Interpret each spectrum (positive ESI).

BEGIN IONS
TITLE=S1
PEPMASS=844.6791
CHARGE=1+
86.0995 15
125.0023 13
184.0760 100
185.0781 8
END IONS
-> Lipid: PC 40:1 (C48H94NO8P, [M+H]+). Retention 432 s.
Assigned peaks: 184.0760 = C12H10NO+

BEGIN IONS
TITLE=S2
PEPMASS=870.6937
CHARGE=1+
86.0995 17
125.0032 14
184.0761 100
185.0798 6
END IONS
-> [M+H]+ of PC 42:2, C50H96NO8P (rule-based lipid annotation). Retention 557 s.
Assigned peaks: 184.0761 = C12H10NO+

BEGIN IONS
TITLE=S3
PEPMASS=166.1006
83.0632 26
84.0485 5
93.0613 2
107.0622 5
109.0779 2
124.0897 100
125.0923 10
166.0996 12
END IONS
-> Not annotated. Retention 514 s.

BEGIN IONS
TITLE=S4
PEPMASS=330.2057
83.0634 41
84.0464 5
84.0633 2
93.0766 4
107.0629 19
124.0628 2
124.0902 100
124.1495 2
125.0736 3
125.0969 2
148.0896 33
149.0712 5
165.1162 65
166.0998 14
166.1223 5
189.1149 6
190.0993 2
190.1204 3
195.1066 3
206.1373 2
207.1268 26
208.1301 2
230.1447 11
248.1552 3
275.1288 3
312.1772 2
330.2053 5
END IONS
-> No annotation. Retention 554 s.

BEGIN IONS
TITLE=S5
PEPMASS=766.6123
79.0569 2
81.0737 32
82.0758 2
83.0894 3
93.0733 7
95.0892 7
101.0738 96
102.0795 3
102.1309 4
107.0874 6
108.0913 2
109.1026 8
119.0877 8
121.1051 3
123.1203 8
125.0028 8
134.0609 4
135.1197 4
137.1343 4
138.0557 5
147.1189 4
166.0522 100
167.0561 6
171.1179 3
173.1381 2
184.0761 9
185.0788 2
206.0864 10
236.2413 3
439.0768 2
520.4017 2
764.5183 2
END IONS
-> No annotation. Retention 470 s.

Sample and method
Organism or sample type: Mus musculus
Mass spectrometer: maXis
Preparation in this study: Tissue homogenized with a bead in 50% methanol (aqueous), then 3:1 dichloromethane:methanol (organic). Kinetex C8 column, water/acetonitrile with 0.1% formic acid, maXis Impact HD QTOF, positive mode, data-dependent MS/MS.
Material: ear tissue
Project: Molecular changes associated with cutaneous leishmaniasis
